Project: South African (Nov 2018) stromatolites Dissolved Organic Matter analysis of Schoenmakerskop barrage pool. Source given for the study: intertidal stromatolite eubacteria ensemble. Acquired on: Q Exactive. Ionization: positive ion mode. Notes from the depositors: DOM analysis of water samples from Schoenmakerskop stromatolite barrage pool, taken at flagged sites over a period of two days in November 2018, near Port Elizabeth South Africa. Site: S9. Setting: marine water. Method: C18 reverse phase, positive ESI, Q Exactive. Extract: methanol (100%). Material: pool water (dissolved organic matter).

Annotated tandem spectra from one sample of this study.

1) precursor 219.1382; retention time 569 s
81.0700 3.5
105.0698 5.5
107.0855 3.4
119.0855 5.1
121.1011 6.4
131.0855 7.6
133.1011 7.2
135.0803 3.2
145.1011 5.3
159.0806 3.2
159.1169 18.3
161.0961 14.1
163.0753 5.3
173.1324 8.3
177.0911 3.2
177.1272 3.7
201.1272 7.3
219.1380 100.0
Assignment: Ion formula C14H19O2+; adduct and structure open.
Peak assignments: m/z 81.0700 C6H9+ (C8H10O2 lost); m/z 105.0698 C8H9+ (C6H10O2 lost); m/z 107.0855 C8H11+ (C6H8O2 lost); m/z 119.0855 C9H11+ (C5H8O2 lost); m/z 121.1011 C9H13+ (C5H6O2 lost); m/z 131.0855 C10H11+ (C4H8O2 lost); m/z 133.1011 C10H13+ (C4H6O2 lost); m/z 135.0803 C9H11O+ (C5H8O lost); m/z 145.1011 C11H13+ (C3H6O2 lost); m/z 159.0806 C11H11O+ (C3H8O lost); m/z 159.1169 C12H15+ (C2H4O2 lost); m/z 161.0961 C11H13O+ (C3H6O lost); m/z 163.0753 C10H11O2+ (C4H8 lost); m/z 173.1324 C13H17+ (CH2O2 lost); m/z 177.0911 C11H13O2+ (C3H6 lost); m/z 177.1272 C12H17O+ (C2H2O lost); m/z 201.1272 C14H17O+ (H2O lost); m/z 219.1380 C14H19O2+ precursor

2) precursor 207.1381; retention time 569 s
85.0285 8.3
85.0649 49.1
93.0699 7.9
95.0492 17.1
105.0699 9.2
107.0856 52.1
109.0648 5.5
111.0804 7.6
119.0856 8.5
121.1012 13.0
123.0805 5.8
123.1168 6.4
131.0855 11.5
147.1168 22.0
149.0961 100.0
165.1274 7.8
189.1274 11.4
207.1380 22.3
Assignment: Ion formula C13H19O2+; adduct and structure open.
Peak assignments: m/z 85.0285 C4H5O2+ (C9H14 lost); m/z 85.0649 C5H9O+ (C8H10O lost); m/z 93.0699 C7H9+ (C6H10O2 lost); m/z 95.0492 C6H7O+ (C7H12O lost); m/z 105.0699 C8H9+ (C5H10O2 lost); m/z 107.0856 C8H11+ (C5H8O2 lost); m/z 109.0648 C7H9O+ (C6H10O lost); m/z 111.0804 C7H11O+ (C6H8O lost); m/z 119.0856 C9H11+ (C4H8O2 lost); m/z 121.1012 C9H13+ (C4H6O2 lost); m/z 123.0805 C8H11O+ (C5H8O lost); m/z 123.1168 C9H15+ (C4H4O2 lost); m/z 131.0855 C10H11+ (C3H8O2 lost); m/z 147.1168 C11H15+ (C2H4O2 lost); m/z 149.0961 C10H13O+ (C3H6O lost); m/z 165.1274 C11H17O+ (C2H2O lost); m/z 189.1274 C13H17O+ (H2O lost); m/z 207.1380 C13H19O2+ precursor

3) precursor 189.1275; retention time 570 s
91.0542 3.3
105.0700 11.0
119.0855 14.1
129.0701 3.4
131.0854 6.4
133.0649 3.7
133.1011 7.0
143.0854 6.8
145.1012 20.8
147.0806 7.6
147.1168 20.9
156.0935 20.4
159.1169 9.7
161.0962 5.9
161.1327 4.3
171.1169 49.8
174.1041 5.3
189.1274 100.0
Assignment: Ion formula C13H17O+; adduct and structure open.
Peak assignments: m/z 91.0542 C7H7+ (C6H10O lost); m/z 105.0700 C8H9+ (C5H8O lost); m/z 119.0855 C9H11+ (C4H6O lost); m/z 129.0701 C10H9+ (C3H8O lost); m/z 131.0854 C10H11+ (C3H6O lost); m/z 133.0649 C9H9O+ (C4H8 lost); m/z 133.1011 C10H13+ (C3H4O lost); m/z 143.0854 C11H11+ (C2H6O lost); m/z 145.1012 C11H13+ (C2H4O lost); m/z 147.0806 C10H11O+ (C3H6 lost); m/z 147.1168 C11H15+ (C2H2O lost); m/z 156.0935 C12H12+•; m/z 159.1169 C12H15+ (CH2O lost); m/z 161.0962 C11H13O+ (C2H4 lost); m/z 161.1327 C12H17+ (CO lost); m/z 171.1169 C13H15+ (H2O lost); m/z 174.1041 C12H14O+•; m/z 189.1274 C13H17O+ precursor

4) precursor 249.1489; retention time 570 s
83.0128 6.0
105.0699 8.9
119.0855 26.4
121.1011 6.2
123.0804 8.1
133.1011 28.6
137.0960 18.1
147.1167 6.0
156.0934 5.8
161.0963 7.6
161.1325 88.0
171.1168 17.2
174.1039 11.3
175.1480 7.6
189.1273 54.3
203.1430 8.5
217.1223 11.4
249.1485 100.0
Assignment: Ion formula C15H21O3+; adduct and structure open.
Peak assignments: m/z 83.0128 C4H3O2+ (C11H18O lost); m/z 105.0699 C8H9+ (C7H12O3 lost); m/z 119.0855 C9H11+ (C6H10O3 lost); m/z 121.1011 C9H13+ (C6H8O3 lost); m/z 123.0804 C8H11O+ (C7H10O2 lost); m/z 133.1011 C10H13+ (C5H8O3 lost); m/z 137.0960 C9H13O+ (C6H8O2 lost); m/z 147.1167 C11H15+ (C4H6O3 lost); m/z 161.0963 C11H13O+ (C4H8O2 lost); m/z 161.1325 C12H17+ (C3H4O3 lost); m/z 171.1168 C13H15+ (C2H6O3 lost); m/z 174.1039 C12H14O+•; m/z 175.1480 C13H19+ (C2H2O3 lost); m/z 189.1273 C13H17O+ (C2H4O2 lost); m/z 203.1430 C14H19O+ (CH2O2 lost); m/z 217.1223 C14H17O2+ (CH4O lost); m/z 249.1485 C15H21O3+ precursor

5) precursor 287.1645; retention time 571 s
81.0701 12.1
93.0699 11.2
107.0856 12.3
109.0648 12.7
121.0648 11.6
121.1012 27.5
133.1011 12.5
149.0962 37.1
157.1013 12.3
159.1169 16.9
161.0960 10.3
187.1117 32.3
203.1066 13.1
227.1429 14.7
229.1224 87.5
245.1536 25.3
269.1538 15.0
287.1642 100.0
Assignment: Ion formula C18H23O3+; adduct and structure open.
Peak assignments: m/z 81.0701 C6H9+; m/z 93.0699 C7H9+ (C11H14O3 lost); m/z 107.0856 C8H11+ (C10H12O3 lost); m/z 109.0648 C7H9O+ (C11H14O2 lost); m/z 121.0648 C8H9O+ (C10H14O2 lost); m/z 121.1012 C9H13+ (C9H10O3 lost); m/z 133.1011 C10H13+ (C8H10O3 lost); m/z 149.0962 C10H13O+ (C8H10O2 lost); m/z 157.1013 C12H13+ (C6H10O3 lost); m/z 159.1169 C12H15+ (C6H8O3 lost); m/z 161.0960 C11H13O+ (C7H10O2 lost); m/z 187.1117 C13H15O+ (C5H8O2 lost); m/z 203.1066 C13H15O2+ (C5H8O lost); m/z 227.1429 C16H19O+ (C2H4O2 lost); m/z 229.1224 C15H17O2+ (C3H6O lost); m/z 245.1536 C16H21O2+ (C2H2O lost); m/z 269.1538 C18H21O2+ (H2O lost); m/z 287.1642 C18H23O3+ precursor

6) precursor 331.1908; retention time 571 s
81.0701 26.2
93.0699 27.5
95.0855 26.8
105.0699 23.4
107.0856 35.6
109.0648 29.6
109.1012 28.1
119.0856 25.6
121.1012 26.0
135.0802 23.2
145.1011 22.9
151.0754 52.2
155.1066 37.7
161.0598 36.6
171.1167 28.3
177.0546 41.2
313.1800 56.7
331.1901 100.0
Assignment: Ion formula C20H27O4+; adduct and structure open.
Peak assignments: m/z 81.0701 C6H9+; m/z 93.0699 C7H9+; m/z 95.0855 C7H11+; m/z 105.0699 C8H9+; m/z 107.0856 C8H11+; m/z 109.0648 C7H9O+; m/z 109.1012 C8H13+; m/z 119.0856 C9H11+; m/z 121.1012 C9H13+; m/z 135.0802 C9H11O+ (C11H16O3 lost); m/z 145.1011 C11H13+ (C9H14O4 lost); m/z 151.0754 C9H11O2+ (C11H16O2 lost); m/z 155.1066 C9H15O2+ (C11H12O2 lost); m/z 161.0598 C10H9O2+ (C10H18O2 lost); m/z 171.1167 C13H15+ (C7H12O4 lost); m/z 177.0546 C10H9O3+ (C10H18O lost); m/z 313.1800 C20H25O3+ (H2O lost); m/z 331.1901 C20H27O4+ precursor

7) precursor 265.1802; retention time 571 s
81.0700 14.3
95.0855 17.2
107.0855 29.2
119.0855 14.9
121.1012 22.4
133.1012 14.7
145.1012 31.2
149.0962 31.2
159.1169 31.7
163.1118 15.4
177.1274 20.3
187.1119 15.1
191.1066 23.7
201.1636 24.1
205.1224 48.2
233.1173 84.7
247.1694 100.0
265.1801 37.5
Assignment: Ion formula C16H25O3+; adduct and structure open.
Peak assignments: m/z 81.0700 C6H9+ (C10H16O3 lost); m/z 95.0855 C7H11+ (C9H14O3 lost); m/z 107.0855 C8H11+ (C8H14O3 lost); m/z 119.0855 C9H11+ (C7H14O3 lost); m/z 121.1012 C9H13+ (C7H12O3 lost); m/z 133.1012 C10H13+ (C6H12O3 lost); m/z 145.1012 C11H13+ (C5H12O3 lost); m/z 149.0962 C10H13O+ (C6H12O2 lost); m/z 159.1169 C12H15+ (C4H10O3 lost); m/z 163.1118 C11H15O+ (C5H10O2 lost); m/z 177.1274 C12H17O+ (C4H8O2 lost); m/z 187.1119 C13H15O+ (C3H10O2 lost); m/z 191.1066 C12H15O2+ (C4H10O lost); m/z 201.1636 C15H21+ (CH2O2 + H2O lost); m/z 205.1224 C13H17O2+ (C3H8O lost); m/z 247.1694 C16H23O2+ (H2O lost); m/z 265.1801 C16H25O3+ precursor

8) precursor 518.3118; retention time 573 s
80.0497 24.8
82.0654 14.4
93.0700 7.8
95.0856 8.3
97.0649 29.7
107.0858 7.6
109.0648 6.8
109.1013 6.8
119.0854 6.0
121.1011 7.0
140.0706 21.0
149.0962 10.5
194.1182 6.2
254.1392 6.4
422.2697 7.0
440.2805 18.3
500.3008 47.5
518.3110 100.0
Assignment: Ion formula C29H44NO7+; adduct and structure open.
Peak assignments: m/z 80.0497 C5H6N+; m/z 82.0654 C5H8N+; m/z 93.0700 C7H9+; m/z 95.0856 C7H11+; m/z 97.0649 C6H9O+; m/z 107.0858 C8H11+; m/z 109.0648 C7H9O+; m/z 109.1013 C8H13+; m/z 119.0854 C9H11+; m/z 121.1011 C9H13+; m/z 140.0706 C7H10NO2+; m/z 149.0962 C10H13O+; m/z 194.1182 C11H16NO2+; m/z 254.1392 C13H20NO4+; m/z 422.2697 C27H36NO3+ (C2H8O4 lost); m/z 440.2805 C27H38NO4+ (C2H6O3 lost); m/z 500.3008 C29H42NO6+ (H2O lost); m/z 518.3110 C29H44NO7+ precursor

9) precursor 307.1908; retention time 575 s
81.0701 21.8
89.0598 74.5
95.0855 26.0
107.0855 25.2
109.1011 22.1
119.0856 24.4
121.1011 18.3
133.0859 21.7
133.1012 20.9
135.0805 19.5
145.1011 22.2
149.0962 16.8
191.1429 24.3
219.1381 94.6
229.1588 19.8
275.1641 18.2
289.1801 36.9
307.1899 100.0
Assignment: Ion formula C18H27O4+; adduct and structure open.
Peak assignments: m/z 81.0701 C6H9+; m/z 95.0855 C7H11+; m/z 107.0855 C8H11+; m/z 109.1011 C8H13+ (C10H14O4 lost); m/z 119.0856 C9H11+ (C9H16O4 lost); m/z 121.1011 C9H13+ (C9H14O4 lost); m/z 133.1012 C10H13+ (C8H14O4 lost); m/z 135.0805 C9H11O+ (C9H16O3 lost); m/z 145.1011 C11H13+ (C7H14O4 lost); m/z 149.0962 C10H13O+ (C8H14O3 lost); m/z 191.1429 C13H19O+ (C5H8O3 lost); m/z 219.1381 C14H19O2+ (C4H8O2 lost); m/z 229.1588 C16H21O+ (C2H6O3 lost); m/z 275.1641 C17H23O3+ (CH4O lost); m/z 289.1801 C18H25O3+ (H2O lost); m/z 307.1899 C18H27O4+ precursor

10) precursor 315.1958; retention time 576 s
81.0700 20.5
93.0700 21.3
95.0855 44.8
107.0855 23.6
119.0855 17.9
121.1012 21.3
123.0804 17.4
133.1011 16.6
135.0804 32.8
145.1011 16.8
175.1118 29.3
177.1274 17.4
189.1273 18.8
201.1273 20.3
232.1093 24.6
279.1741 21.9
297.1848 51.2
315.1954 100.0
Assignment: Ion formula C20H27O3+; adduct and structure open.
Peak assignments: m/z 81.0700 C6H9+; m/z 93.0700 C7H9+; m/z 95.0855 C7H11+; m/z 107.0855 C8H11+; m/z 119.0855 C9H11+ (C11H16O3 lost); m/z 121.1012 C9H13+ (C11H14O3 lost); m/z 123.0804 C8H11O+ (C12H16O2 lost); m/z 133.1011 C10H13+ (C10H14O3 lost); m/z 135.0804 C9H11O+ (C11H16O2 lost); m/z 145.1011 C11H13+ (C9H14O3 lost); m/z 175.1118 C12H15O+ (C8H12O2 lost); m/z 177.1274 C12H17O+ (C8H10O2 lost); m/z 189.1273 C13H17O+ (C7H10O2 lost); m/z 201.1273 C14H17O+ (C6H10O2 lost); m/z 232.1093 C14H16O3+•; m/z 279.1741 C20H23O+ (2 H2O lost); m/z 297.1848 C20H25O2+ (H2O lost); m/z 315.1954 C20H27O3+ precursor

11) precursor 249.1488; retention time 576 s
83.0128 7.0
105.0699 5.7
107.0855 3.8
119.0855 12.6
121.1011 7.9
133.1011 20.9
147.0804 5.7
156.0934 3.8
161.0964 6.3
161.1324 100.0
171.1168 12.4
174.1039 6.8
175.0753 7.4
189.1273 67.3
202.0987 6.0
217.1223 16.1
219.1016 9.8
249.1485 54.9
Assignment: Ion formula C15H21O3+; adduct and structure open.
Peak assignments: m/z 83.0128 C4H3O2+ (C11H18O lost); m/z 105.0699 C8H9+ (C7H12O3 lost); m/z 119.0855 C9H11+ (C6H10O3 lost); m/z 121.1011 C9H13+ (C6H8O3 lost); m/z 133.1011 C10H13+ (C5H8O3 lost); m/z 147.0804 C10H11O+ (C5H10O2 lost); m/z 161.0964 C11H13O+ (C4H8O2 lost); m/z 161.1324 C12H17+ (C3H4O3 lost); m/z 171.1168 C13H15+ (C2H6O3 lost); m/z 175.0753 C11H11O2+ (C4H10O lost); m/z 189.1273 C13H17O+ (C2H4O2 lost); m/z 217.1223 C14H17O2+ (CH4O lost); m/z 219.1016 C13H15O3+ (C2H6 lost); m/z 249.1485 C15H21O3+ precursor

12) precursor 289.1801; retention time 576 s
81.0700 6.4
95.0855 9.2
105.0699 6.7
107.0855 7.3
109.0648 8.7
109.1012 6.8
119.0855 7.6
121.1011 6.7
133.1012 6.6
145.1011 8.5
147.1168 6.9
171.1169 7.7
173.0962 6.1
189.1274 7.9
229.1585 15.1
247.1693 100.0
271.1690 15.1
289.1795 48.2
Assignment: Ion formula C18H25O3+; adduct and structure open.
Peak assignments: m/z 81.0700 C6H9+; m/z 95.0855 C7H11+ (C11H14O3 lost); m/z 105.0699 C8H9+ (C10H16O3 lost); m/z 107.0855 C8H11+ (C10H14O3 lost); m/z 109.0648 C7H9O+ (C11H16O2 lost); m/z 109.1012 C8H13+ (C10H12O3 lost); m/z 119.0855 C9H11+ (C9H14O3 lost); m/z 121.1011 C9H13+ (C9H12O3 lost); m/z 133.1012 C10H13+ (C8H12O3 lost); m/z 145.1011 C11H13+ (C7H12O3 lost); m/z 147.1168 C11H15+ (C7H10O3 lost); m/z 171.1169 C13H15+ (C5H10O3 lost); m/z 173.0962 C12H13O+ (C6H12O2 lost); m/z 189.1274 C13H17O+ (C5H8O2 lost); m/z 229.1585 C16H21O+ (C2H4O2 lost); m/z 247.1693 C16H23O2+ (C2H2O lost); m/z 271.1690 C18H23O2+ (H2O lost); m/z 289.1795 C18H25O3+ precursor

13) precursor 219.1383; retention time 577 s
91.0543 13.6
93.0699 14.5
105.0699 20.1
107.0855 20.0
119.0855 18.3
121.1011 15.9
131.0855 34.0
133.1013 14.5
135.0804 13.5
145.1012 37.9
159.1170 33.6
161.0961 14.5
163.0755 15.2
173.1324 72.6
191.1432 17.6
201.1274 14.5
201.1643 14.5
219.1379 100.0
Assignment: Ion formula C14H19O2+; adduct and structure open.
Peak assignments: m/z 91.0543 C7H7+ (C7H12O2 lost); m/z 93.0699 C7H9+ (C7H10O2 lost); m/z 105.0699 C8H9+ (C6H10O2 lost); m/z 107.0855 C8H11+ (C6H8O2 lost); m/z 119.0855 C9H11+ (C5H8O2 lost); m/z 121.1011 C9H13+ (C5H6O2 lost); m/z 131.0855 C10H11+ (C4H8O2 lost); m/z 133.1013 C10H13+ (C4H6O2 lost); m/z 135.0804 C9H11O+ (C5H8O lost); m/z 145.1012 C11H13+ (C3H6O2 lost); m/z 159.1170 C12H15+ (C2H4O2 lost); m/z 161.0961 C11H13O+ (C3H6O lost); m/z 163.0755 C10H11O2+ (C4H8 lost); m/z 173.1324 C13H17+ (CH2O2 lost); m/z 191.1432 C13H19O+ (CO lost); m/z 201.1274 C14H17O+ (H2O lost); m/z 219.1379 C14H19O2+ precursor

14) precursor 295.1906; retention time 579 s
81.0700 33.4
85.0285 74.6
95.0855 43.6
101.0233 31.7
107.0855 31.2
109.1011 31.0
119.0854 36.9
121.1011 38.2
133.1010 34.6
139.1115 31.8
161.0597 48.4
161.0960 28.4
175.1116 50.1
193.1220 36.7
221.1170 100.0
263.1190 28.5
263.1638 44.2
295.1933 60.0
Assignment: No annotation.

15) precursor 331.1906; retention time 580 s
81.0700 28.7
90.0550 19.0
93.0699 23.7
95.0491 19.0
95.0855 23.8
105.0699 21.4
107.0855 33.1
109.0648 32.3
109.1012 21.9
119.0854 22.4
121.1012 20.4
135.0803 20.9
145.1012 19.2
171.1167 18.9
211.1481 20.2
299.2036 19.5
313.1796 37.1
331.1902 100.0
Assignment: Ion formula C20H27O4+; adduct and structure open.
Peak assignments: m/z 81.0700 C6H9+; m/z 93.0699 C7H9+; m/z 95.0491 C6H7O+; m/z 95.0855 C7H11+; m/z 105.0699 C8H9+; m/z 107.0855 C8H11+; m/z 109.0648 C7H9O+; m/z 109.1012 C8H13+; m/z 119.0854 C9H11+; m/z 121.1012 C9H13+; m/z 135.0803 C9H11O+ (C11H16O3 lost); m/z 145.1012 C11H13+ (C9H14O4 lost); m/z 171.1167 C13H15+ (C7H12O4 lost); m/z 211.1481 C16H19+ (C4H8O4 lost); m/z 313.1796 C20H25O3+ (H2O lost); m/z 331.1902 C20H27O4+ precursor

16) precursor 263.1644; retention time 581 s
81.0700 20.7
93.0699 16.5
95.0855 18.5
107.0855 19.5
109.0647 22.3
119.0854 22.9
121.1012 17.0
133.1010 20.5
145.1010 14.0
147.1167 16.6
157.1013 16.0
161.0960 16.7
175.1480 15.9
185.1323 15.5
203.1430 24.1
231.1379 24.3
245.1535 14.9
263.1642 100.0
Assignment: Level 3: related to the [M+H-H2O]+ ion of Walleminone, C=C1CC(O)C(O)C(C)C(=O)CC2C1CC2(C)C, with +CO (+27.9949 Da). That gives C16H23O3+. The link is tentative. Co-elutes with 14, which gives this ion as a fragment: possibly formed in the source.
Peak assignments: m/z 81.0700 C6H9+ (C10H14O3 lost); m/z 93.0699 C7H9+ (C9H14O3 lost); m/z 95.0855 C7H11+ (C9H12O3 lost); m/z 107.0855 C8H11+ (C8H12O3 lost); m/z 109.0647 C7H9O+ (C9H14O2 lost); m/z 119.0854 C9H11+ (C7H12O3 lost); m/z 121.1012 C9H13+ (C7H10O3 lost); m/z 133.1010 C10H13+ (C6H10O3 lost); m/z 145.1010 C11H13+ (C5H10O3 lost); m/z 147.1167 C11H15+ (C5H8O3 lost); m/z 157.1013 C12H13+ (C4H10O3 lost); m/z 161.0960 C11H13O+ (C5H10O2 lost); m/z 175.1480 C13H19+ (C3H4O3 lost); m/z 203.1430 C14H19O+ (C2H4O2 lost); m/z 245.1535 C16H21O2+ (H2O lost); m/z 263.1642 C16H23O3+ precursor

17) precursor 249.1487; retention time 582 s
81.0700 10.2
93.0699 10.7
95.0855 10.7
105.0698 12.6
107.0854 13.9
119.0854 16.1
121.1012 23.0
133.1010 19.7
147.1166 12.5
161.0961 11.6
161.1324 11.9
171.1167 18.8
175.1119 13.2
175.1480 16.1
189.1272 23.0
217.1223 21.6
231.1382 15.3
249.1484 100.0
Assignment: Ion formula C15H21O3+; adduct and structure open.
Peak assignments: m/z 81.0700 C6H9+ (C9H12O3 lost); m/z 93.0699 C7H9+ (C8H12O3 lost); m/z 95.0855 C7H11+ (C8H10O3 lost); m/z 105.0698 C8H9+ (C7H12O3 lost); m/z 107.0854 C8H11+ (C7H10O3 lost); m/z 119.0854 C9H11+ (C6H10O3 lost); m/z 121.1012 C9H13+ (C6H8O3 lost); m/z 133.1010 C10H13+ (C5H8O3 lost); m/z 147.1166 C11H15+ (C4H6O3 lost); m/z 161.0961 C11H13O+ (C4H8O2 lost); m/z 161.1324 C12H17+ (C3H4O3 lost); m/z 171.1167 C13H15+ (C2H6O3 lost); m/z 175.1119 C12H15O+ (C3H6O2 lost); m/z 175.1480 C13H19+ (C2H2O3 lost); m/z 189.1272 C13H17O+ (C2H4O2 lost); m/z 217.1223 C14H17O2+ (CH4O lost); m/z 231.1382 C15H19O2+ (H2O lost); m/z 249.1484 C15H21O3+ precursor

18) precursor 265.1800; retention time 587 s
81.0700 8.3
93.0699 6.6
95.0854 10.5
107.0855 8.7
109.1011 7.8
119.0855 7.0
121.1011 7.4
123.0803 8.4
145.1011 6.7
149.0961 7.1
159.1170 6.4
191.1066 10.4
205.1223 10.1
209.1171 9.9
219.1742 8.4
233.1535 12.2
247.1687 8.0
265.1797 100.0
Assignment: Ion C16H25O3+, likely [M+H]+ of C16H24O3; structure open.
Peak assignments: m/z 81.0700 C6H9+ (C10H16O3 lost); m/z 93.0699 C7H9+ (C9H16O3 lost); m/z 95.0854 C7H11+ (C9H14O3 lost); m/z 107.0855 C8H11+ (C8H14O3 lost); m/z 109.1011 C8H13+ (C8H12O3 lost); m/z 119.0855 C9H11+ (C7H14O3 lost); m/z 121.1011 C9H13+ (C7H12O3 lost); m/z 123.0803 C8H11O+ (C8H14O2 lost); m/z 145.1011 C11H13+ (C5H12O3 lost); m/z 149.0961 C10H13O+ (C6H12O2 lost); m/z 159.1170 C12H15+ (C4H10O3 lost); m/z 191.1066 C12H15O2+ (C4H10O lost); m/z 205.1223 C13H17O2+ (C3H8O lost); m/z 209.1171 C12H17O3+ (C4H8 lost); m/z 219.1742 C15H23O+ (CH2O2 lost); m/z 233.1535 C15H21O2+ (CH4O lost); m/z 247.1687 C16H23O2+ (H2O lost); m/z 265.1797 C16H25O3+ precursor

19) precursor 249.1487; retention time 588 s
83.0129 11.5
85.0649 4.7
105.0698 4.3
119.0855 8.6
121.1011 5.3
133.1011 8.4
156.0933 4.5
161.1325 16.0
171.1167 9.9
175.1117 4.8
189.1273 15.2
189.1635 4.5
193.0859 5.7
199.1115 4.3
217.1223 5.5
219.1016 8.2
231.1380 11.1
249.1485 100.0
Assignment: Ion formula C15H21O3+; adduct and structure open.
Peak assignments: m/z 83.0129 C4H3O2+ (C11H18O lost); m/z 85.0649 C5H9O+ (C10H12O2 lost); m/z 105.0698 C8H9+ (C7H12O3 lost); m/z 119.0855 C9H11+ (C6H10O3 lost); m/z 121.1011 C9H13+ (C6H8O3 lost); m/z 133.1011 C10H13+ (C5H8O3 lost); m/z 156.0933 C12H12+•; m/z 161.1325 C12H17+ (C3H4O3 lost); m/z 171.1167 C13H15+ (C2H6O3 lost); m/z 175.1117 C12H15O+ (C3H6O2 lost); m/z 189.1273 C13H17O+ (C2H4O2 lost); m/z 193.0859 C11H13O3+ (C4H8 lost); m/z 199.1115 C14H15O+ (CH6O2 lost); m/z 217.1223 C14H17O2+ (CH4O lost); m/z 219.1016 C13H15O3+ (C2H6 lost); m/z 231.1380 C15H19O2+ (H2O lost); m/z 249.1485 C15H21O3+ precursor

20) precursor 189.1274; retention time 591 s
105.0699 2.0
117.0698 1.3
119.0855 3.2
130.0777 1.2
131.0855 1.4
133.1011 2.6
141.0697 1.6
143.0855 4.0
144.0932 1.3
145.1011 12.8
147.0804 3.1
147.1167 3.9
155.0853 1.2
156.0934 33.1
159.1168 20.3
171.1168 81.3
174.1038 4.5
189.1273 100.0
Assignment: Ion formula C13H17O+; adduct and structure open.
Peak assignments: m/z 143.0855 C11H11+ (C2H6O lost); m/z 145.1011 C11H13+ (C2H4O lost); m/z 147.1167 C11H15+ (C2H2O lost); m/z 156.0934 C12H12+•; m/z 159.1168 C12H15+ (CH2O lost); m/z 171.1168 C13H15+ (H2O lost); m/z 189.1273 C13H17O+ precursor

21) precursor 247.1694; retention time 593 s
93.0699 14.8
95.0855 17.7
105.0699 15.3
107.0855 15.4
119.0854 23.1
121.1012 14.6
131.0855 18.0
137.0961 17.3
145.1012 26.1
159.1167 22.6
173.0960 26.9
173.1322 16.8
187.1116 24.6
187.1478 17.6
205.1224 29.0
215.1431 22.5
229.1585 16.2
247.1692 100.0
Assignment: Ion formula C16H23O2+; adduct and structure open.
Peak assignments: m/z 93.0699 C7H9+ (C9H14O2 lost); m/z 95.0855 C7H11+ (C9H12O2 lost); m/z 105.0699 C8H9+ (C8H14O2 lost); m/z 107.0855 C8H11+ (C8H12O2 lost); m/z 119.0854 C9H11+ (C7H12O2 lost); m/z 121.1012 C9H13+ (C7H10O2 lost); m/z 131.0855 C10H11+ (C6H12O2 lost); m/z 137.0961 C9H13O+ (C7H10O lost); m/z 145.1012 C11H13+ (C5H10O2 lost); m/z 159.1167 C12H15+ (C4H8O2 lost); m/z 173.0960 C12H13O+ (C4H10O lost); m/z 173.1322 C13H17+ (C3H6O2 lost); m/z 187.1116 C13H15O+ (C3H8O lost); m/z 187.1478 C14H19+ (C2H4O2 lost); m/z 205.1224 C13H17O2+ (C3H6 lost); m/z 215.1431 C15H19O+ (CH4O lost); m/z 229.1585 C16H21O+ (H2O lost); m/z 247.1692 C16H23O2+ precursor

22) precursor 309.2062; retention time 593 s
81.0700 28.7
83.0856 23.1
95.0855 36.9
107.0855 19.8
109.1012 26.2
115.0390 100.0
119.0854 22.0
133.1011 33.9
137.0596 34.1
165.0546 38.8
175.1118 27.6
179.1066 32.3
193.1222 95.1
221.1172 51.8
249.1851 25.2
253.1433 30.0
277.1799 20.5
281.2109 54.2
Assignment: Ion formula C18H29O4+; adduct and structure open.
Peak assignments: m/z 81.0700 C6H9+; m/z 83.0856 C6H11+; m/z 95.0855 C7H11+; m/z 107.0855 C8H11+; m/z 109.1012 C8H13+; m/z 115.0390 C5H7O3+ (C13H22O lost); m/z 119.0854 C9H11+ (C9H18O4 lost); m/z 133.1011 C10H13+ (C8H16O4 lost); m/z 137.0596 C8H9O2+ (C10H20O2 lost); m/z 165.0546 C9H9O3+ (C9H20O lost); m/z 175.1118 C12H15O+ (C6H14O3 lost); m/z 179.1066 C11H15O2+ (C7H14O2 lost); m/z 193.1222 C12H17O2+ (C6H12O2 lost); m/z 221.1172 C13H17O3+ (C5H12O lost); m/z 249.1851 C16H25O2+ (C2H4O2 lost); m/z 253.1433 C14H21O4+ (C4H8 lost); m/z 277.1799 C17H25O3+ (CH4O lost); m/z 281.2109 C17H29O3+ (CO lost)

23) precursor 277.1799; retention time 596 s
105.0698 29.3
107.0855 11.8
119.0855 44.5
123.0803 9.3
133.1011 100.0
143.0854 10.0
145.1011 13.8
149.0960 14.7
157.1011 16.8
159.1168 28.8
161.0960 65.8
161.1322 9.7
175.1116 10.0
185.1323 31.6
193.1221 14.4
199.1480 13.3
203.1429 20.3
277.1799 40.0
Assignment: Ion formula C17H25O3+; adduct and structure open. Possibly an in-source product of 22.
Peak assignments: m/z 105.0698 C8H9+ (C9H16O3 lost); m/z 107.0855 C8H11+ (C9H14O3 lost); m/z 119.0855 C9H11+ (C8H14O3 lost); m/z 123.0803 C8H11O+ (C9H14O2 lost); m/z 133.1011 C10H13+ (C7H12O3 lost); m/z 143.0854 C11H11+ (C6H14O3 lost); m/z 145.1011 C11H13+ (C6H12O3 lost); m/z 149.0960 C10H13O+ (C7H12O2 lost); m/z 157.1011 C12H13+ (C5H12O3 lost); m/z 159.1168 C12H15+ (C5H10O3 lost); m/z 161.0960 C11H13O+ (C6H12O2 lost); m/z 161.1322 C12H17+ (C5H8O3 lost); m/z 175.1116 C12H15O+ (C5H10O2 lost); m/z 185.1323 C14H17+ (C3H8O3 lost); m/z 193.1221 C12H17O2+ (C5H8O lost); m/z 199.1480 C15H19+ (C2H6O3 lost); m/z 203.1429 C14H19O+ (C3H6O2 lost); m/z 277.1799 C17H25O3+ precursor

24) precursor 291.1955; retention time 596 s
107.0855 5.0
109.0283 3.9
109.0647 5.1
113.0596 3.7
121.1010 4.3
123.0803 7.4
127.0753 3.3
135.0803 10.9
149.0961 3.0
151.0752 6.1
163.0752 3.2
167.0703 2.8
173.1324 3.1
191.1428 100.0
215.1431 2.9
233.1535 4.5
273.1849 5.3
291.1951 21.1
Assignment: Ion formula C18H27O3+; adduct and structure open.
Peak assignments: m/z 107.0855 C8H11+ (C10H16O3 lost); m/z 109.0647 C7H9O+ (C11H18O2 lost); m/z 121.1010 C9H13+ (C9H14O3 lost); m/z 123.0803 C8H11O+ (C10H16O2 lost); m/z 135.0803 C9H11O+ (C9H16O2 lost); m/z 151.0752 C9H11O2+ (C9H16O lost); m/z 191.1428 C13H19O+ (C5H8O2 lost); m/z 233.1535 C15H21O2+ (C3H6O lost); m/z 273.1849 C18H25O2+ (H2O lost); m/z 291.1951 C18H27O3+ precursor

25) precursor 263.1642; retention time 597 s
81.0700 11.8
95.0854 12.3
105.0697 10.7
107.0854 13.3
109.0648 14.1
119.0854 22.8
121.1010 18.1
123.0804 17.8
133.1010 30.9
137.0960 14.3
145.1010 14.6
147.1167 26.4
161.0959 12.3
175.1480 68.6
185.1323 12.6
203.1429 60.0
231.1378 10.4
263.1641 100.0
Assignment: Ion formula C16H23O3+; adduct and structure open.
Peak assignments: m/z 81.0700 C6H9+ (C10H14O3 lost); m/z 95.0854 C7H11+ (C9H12O3 lost); m/z 105.0697 C8H9+ (C8H14O3 lost); m/z 107.0854 C8H11+ (C8H12O3 lost); m/z 109.0648 C7H9O+ (C9H14O2 lost); m/z 119.0854 C9H11+ (C7H12O3 lost); m/z 121.1010 C9H13+ (C7H10O3 lost); m/z 123.0804 C8H11O+ (C8H12O2 lost); m/z 133.1010 C10H13+ (C6H10O3 lost); m/z 137.0960 C9H13O+ (C7H10O2 lost); m/z 145.1010 C11H13+ (C5H10O3 lost); m/z 147.1167 C11H15+ (C5H8O3 lost); m/z 161.0959 C11H13O+ (C5H10O2 lost); m/z 175.1480 C13H19+ (C3H4O3 lost); m/z 185.1323 C14H17+ (C2H6O3 lost); m/z 203.1429 C14H19O+ (C2H4O2 lost); m/z 231.1378 C15H19O2+ (CH4O lost); m/z 263.1641 C16H23O3+ precursor

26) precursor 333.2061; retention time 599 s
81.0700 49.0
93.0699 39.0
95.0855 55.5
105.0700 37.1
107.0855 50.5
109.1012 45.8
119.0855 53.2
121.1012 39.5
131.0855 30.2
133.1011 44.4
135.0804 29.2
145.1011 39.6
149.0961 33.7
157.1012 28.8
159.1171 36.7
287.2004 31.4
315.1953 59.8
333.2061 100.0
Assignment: Ion formula C20H29O4+; adduct and structure open.
Peak assignments: m/z 81.0700 C6H9+; m/z 93.0699 C7H9+; m/z 95.0855 C7H11+; m/z 105.0700 C8H9+; m/z 107.0855 C8H11+; m/z 109.1012 C8H13+; m/z 119.0855 C9H11+; m/z 121.1012 C9H13+; m/z 131.0855 C10H11+; m/z 133.1011 C10H13+; m/z 135.0804 C9H11O+ (C11H18O3 lost); m/z 145.1011 C11H13+ (C9H16O4 lost); m/z 149.0961 C10H13O+ (C10H16O3 lost); m/z 157.1012 C12H13+ (C8H16O4 lost); m/z 159.1171 C12H15+ (C8H14O4 lost); m/z 287.2004 C19H27O2+ (CH2O2 lost); m/z 315.1953 C20H27O3+ (H2O lost); m/z 333.2061 C20H29O4+ precursor

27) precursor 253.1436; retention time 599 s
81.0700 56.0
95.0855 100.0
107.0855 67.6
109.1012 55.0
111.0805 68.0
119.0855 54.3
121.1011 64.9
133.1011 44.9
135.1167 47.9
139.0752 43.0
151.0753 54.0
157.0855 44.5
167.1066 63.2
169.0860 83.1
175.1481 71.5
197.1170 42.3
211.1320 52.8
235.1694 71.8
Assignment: Ion formula C14H21O4+; adduct and structure open.
Peak assignments: m/z 81.0700 C6H9+ (C8H12O4 lost); m/z 95.0855 C7H11+ (C7H10O4 lost); m/z 107.0855 C8H11+ (C6H10O4 lost); m/z 109.1012 C8H13+ (C6H8O4 lost); m/z 111.0805 C7H11O+ (C7H10O3 lost); m/z 119.0855 C9H11+ (C5H10O4 lost); m/z 121.1011 C9H13+ (C5H8O4 lost); m/z 133.1011 C10H13+ (C4H8O4 lost); m/z 135.1167 C10H15+ (C4H6O4 lost); m/z 139.0752 C8H11O2+ (C6H10O2 lost); m/z 151.0753 C9H11O2+ (C5H10O2 lost); m/z 157.0855 C8H13O3+ (C6H8O lost); m/z 167.1066 C10H15O2+ (C4H6O2 lost); m/z 169.0860 C9H13O3+ (C5H8O lost); m/z 175.1481 C13H19+ (CH2O4 lost); m/z 197.1170 C11H17O3+ (C3H4O lost); m/z 211.1320 C12H19O3+ (C2H2O lost)

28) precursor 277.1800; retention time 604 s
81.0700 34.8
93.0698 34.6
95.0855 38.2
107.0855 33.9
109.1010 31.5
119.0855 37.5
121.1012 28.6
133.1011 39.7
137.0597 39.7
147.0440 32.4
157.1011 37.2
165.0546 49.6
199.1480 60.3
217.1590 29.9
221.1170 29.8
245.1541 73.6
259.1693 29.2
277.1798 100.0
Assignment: Ion formula C17H25O3+; adduct and structure open.
Peak assignments: m/z 81.0700 C6H9+ (C11H16O3 lost); m/z 93.0698 C7H9+ (C10H16O3 lost); m/z 95.0855 C7H11+ (C10H14O3 lost); m/z 107.0855 C8H11+ (C9H14O3 lost); m/z 109.1010 C8H13+ (C9H12O3 lost); m/z 119.0855 C9H11+ (C8H14O3 lost); m/z 121.1012 C9H13+ (C8H12O3 lost); m/z 133.1011 C10H13+ (C7H12O3 lost); m/z 137.0597 C8H9O2+ (C9H16O lost); m/z 147.0440 C9H7O2+ (C8H18O lost); m/z 157.1011 C12H13+ (C5H12O3 lost); m/z 165.0546 C9H9O3+ (C8H16 lost); m/z 199.1480 C15H19+ (C2H6O3 lost); m/z 217.1590 C15H21O+ (C2H4O2 lost); m/z 221.1170 C13H17O3+ (C4H8 lost); m/z 245.1541 C16H21O2+ (CH4O lost); m/z 259.1693 C17H23O2+ (H2O lost); m/z 277.1798 C17H25O3+ precursor

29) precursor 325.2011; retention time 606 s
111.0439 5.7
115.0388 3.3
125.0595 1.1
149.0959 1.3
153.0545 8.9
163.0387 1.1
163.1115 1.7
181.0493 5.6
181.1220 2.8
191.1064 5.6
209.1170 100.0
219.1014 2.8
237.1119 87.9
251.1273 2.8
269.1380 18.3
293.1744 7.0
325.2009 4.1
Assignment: Ion formula probably C18H29O5+.
Peak assignments: m/z 111.0439 C6H7O2+; m/z 153.0545 C8H9O3+ (C10H20O2 lost); m/z 181.0493 C9H9O4+ (C9H20O lost); m/z 191.1064 C12H15O2+ (C6H14O3 lost); m/z 209.1170 C12H17O3+ (C6H12O2 lost); m/z 237.1119 C13H17O4+ (C5H12O lost); m/z 269.1380 C14H21O5+ (C4H8 lost); m/z 293.1744 C17H25O4+ (CH4O lost); m/z 325.2009 C18H29O5+ precursor
